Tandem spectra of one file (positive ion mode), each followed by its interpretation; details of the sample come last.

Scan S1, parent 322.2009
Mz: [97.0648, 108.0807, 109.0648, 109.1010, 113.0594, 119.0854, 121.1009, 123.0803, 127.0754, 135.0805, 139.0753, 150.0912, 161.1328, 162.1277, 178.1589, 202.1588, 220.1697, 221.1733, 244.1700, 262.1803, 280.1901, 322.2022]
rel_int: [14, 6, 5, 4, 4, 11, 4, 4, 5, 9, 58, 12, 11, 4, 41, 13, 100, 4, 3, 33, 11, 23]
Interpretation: Tentative composition C18H28NO4+. RT 5.0 min.
Fragment ions: 97.0648 C6H9O+; 108.0807 C7H10N+; 109.0648 C7H9O+; 109.1010 C8H13+; 113.0594 C6H9O2+; 119.0854 C9H11+; 127.0754 C7H11O2+; 135.0805 C9H11O+; 139.0753 C8H11O2+; 150.0912 C9H12NO+; 161.1328 C12H17+; 162.1277 C11H16N+; 178.1589 C12H20N+; 202.1588 C14H20N+; 220.1697 C14H22NO+; 262.1803 C16H24NO2+ loss of C2H4O2; 280.1901 C16H26NO3+ loss of C2H2O; 322.2022 precursor

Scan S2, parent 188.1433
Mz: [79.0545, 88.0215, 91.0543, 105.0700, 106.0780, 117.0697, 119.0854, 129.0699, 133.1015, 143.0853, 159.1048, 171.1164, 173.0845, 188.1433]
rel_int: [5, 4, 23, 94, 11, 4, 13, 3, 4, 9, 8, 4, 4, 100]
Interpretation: The ion is C13H18N+. Likely class: Benzene and substituted derivatives. RT 5.2 min.
Fragment ions: 79.0545 C6H7+; 91.0543 C7H7+ loss of C6H11N; 105.0700 C8H9+ loss of C5H9N; 106.0780 C8H10+•; 119.0854 C9H11+ loss of C4H7N; 143.0853 C11H11+ loss of C2H7N; 171.1164 C13H15+ loss of NH3; 188.1433 precursor

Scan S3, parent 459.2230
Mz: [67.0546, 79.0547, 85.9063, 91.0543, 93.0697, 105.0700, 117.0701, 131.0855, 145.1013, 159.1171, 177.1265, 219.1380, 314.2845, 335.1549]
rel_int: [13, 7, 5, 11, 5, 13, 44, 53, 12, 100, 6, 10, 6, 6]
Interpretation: Tentative composition C22H35O10+. RT 5.2 min.
Fragment ions: 67.0546 C5H7+; 79.0547 C6H7+; 91.0543 C7H7+; 93.0697 C7H9+; 105.0700 C8H9+; 117.0701 C9H9+; 131.0855 C10H11+; 145.1013 C11H13+; 159.1171 C12H15+; 177.1265 C12H17O+; 219.1380 C14H19O2+

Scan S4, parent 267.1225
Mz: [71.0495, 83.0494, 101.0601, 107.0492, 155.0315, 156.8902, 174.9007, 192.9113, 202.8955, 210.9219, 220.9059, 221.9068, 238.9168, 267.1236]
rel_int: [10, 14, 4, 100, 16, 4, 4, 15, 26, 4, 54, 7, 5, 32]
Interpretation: The ion is C14H19O5+. RT 5.3 min.
Fragment ions: 71.0495 C4H7O+; 83.0494 C5H7O+; 101.0601 C5H9O2+; 107.0492 C7H7O+; 267.1236 precursor

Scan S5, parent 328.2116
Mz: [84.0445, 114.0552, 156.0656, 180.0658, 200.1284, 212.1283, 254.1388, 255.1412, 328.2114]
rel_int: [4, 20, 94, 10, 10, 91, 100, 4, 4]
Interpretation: Tentative composition C17H30NO5+. RT 5.4 min.
Fragment ions: 114.0552 C5H8NO2+; 156.0656 C7H10NO3+; 180.0658 C9H10NO3+; 200.1284 C10H18NO3+; 212.1283 C11H18NO3+; 254.1388 C13H20NO4+ loss of C4H10O; 328.2114 precursor

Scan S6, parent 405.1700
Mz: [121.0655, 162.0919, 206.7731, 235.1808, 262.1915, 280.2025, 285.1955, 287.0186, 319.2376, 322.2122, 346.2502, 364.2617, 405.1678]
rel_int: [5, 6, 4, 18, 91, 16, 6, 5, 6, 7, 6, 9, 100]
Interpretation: Unknown. RT 5.6 min.

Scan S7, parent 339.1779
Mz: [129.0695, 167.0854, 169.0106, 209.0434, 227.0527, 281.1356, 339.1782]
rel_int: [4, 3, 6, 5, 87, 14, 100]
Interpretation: Ion C16H28NaO6+, likely [M+Na]+ of C16H28O6; structure open. RT 5.6 min.
Fragment ions: 129.0695 C10H9+; 169.0106 C5H6NaO5+; 227.0527 C8H12NaO6+; 281.1356 C13H22NaO5+ loss of C3H6O; 339.1782 precursor

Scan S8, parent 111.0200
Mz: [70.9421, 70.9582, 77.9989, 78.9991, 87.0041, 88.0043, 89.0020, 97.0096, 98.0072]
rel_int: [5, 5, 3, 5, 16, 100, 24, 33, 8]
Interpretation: No annotation. RT 5.6 min.

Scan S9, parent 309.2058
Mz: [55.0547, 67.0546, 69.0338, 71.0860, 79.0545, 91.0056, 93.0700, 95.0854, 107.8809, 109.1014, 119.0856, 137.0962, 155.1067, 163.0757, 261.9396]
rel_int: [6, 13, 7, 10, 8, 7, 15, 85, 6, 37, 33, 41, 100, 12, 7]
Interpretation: The ion is C18H29O4+. RT 5.7 min.
Fragment ions: 55.0547 C4H7+; 67.0546 C5H7+; 69.0338 C4H5O+; 71.0860 C5H11+; 79.0545 C6H7+; 93.0700 C7H9+; 95.0854 C7H11+; 109.1014 C8H13+; 119.0856 C9H11+; 137.0962 C9H13O+; 155.1067 C9H15O2+; 163.0757 C10H11O2+

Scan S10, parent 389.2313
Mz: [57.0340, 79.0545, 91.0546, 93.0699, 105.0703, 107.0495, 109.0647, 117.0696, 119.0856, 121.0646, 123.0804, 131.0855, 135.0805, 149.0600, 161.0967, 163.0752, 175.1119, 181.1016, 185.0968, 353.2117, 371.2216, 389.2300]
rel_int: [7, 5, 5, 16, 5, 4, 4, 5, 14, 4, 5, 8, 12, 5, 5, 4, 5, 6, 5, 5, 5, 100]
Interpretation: Ion C23H33O5+, likely [M+H]+ of C23H32O5; structure open. RT 5.8 min.
Fragment ions: 57.0340 C3H5O+; 79.0545 C6H7+; 91.0546 C7H7+; 93.0699 C7H9+; 105.0703 C8H9+; 107.0495 C7H7O+; 109.0647 C7H9O+; 117.0696 C9H9+; 119.0856 C9H11+; 121.0646 C8H9O+; 123.0804 C8H11O+; 131.0855 C10H11+; 135.0805 C9H11O+; 149.0600 C9H9O2+; 161.0967 C11H13O+; 163.0752 C10H11O2+; 175.1119 C12H15O+; 181.1016 C14H13+; 185.0968 C13H13O+; 353.2117 C23H29O3+ loss of 2 H2O; 371.2216 C23H31O4+ loss of H2O; 389.2300 precursor

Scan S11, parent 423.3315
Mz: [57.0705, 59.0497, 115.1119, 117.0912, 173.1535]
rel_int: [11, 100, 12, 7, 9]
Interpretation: The ion is C22H47O7+. Likely class: Organooxygen compounds. RT 6.0 min.
Fragment ions: 57.0705 C4H9+; 59.0497 C3H7O+; 115.1119 C7H15O+; 117.0912 C6H13O2+; 173.1535 C10H21O2+
Ranked candidates for C22H46O7 [M+H]+: CCCCOCC(C)OCC(C)OCC(C)OCC(C)OCC(C)OCC(C)O (23%); CCCCOC(C)COC(C)COC(C)COC(C)COC(C)COC(C)CO (6%); CC(C)COC(C)COC(C)COC(C)COC(C)COC(C)COC(C)CO (5%); none of these (66%)

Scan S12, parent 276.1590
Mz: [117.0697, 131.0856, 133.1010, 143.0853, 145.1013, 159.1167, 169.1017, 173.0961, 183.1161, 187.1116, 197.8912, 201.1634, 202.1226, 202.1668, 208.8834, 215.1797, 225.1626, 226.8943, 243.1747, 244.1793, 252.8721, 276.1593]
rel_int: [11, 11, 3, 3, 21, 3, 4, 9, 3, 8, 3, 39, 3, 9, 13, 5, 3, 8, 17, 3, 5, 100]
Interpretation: The ion is C16H22NO3+. RT 6.1 min.
Fragment ions: 117.0697 C9H9+; 131.0856 C10H11+; 133.1010 C10H13+; 143.0853 C11H11+; 145.1013 C11H13+; 159.1167 C12H15+; 169.1017 C13H13+; 173.0961 C12H13O+; 183.1161 C14H15+ loss of C2H7NO3; 187.1116 C13H15O+ loss of C3H7NO2; 201.1634 C15H21+ loss of CHNO3; 202.1226 C13H16NO+ loss of C3H6O2; 276.1593 precursor

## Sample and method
Organism: Mus musculus
Mass spectrometer: Q Exactive
Preparation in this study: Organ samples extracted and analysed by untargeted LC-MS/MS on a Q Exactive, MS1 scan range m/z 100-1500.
Material: brain
Sex: female
Title: ABX 3D Mouse Plates 22-28
MassIVE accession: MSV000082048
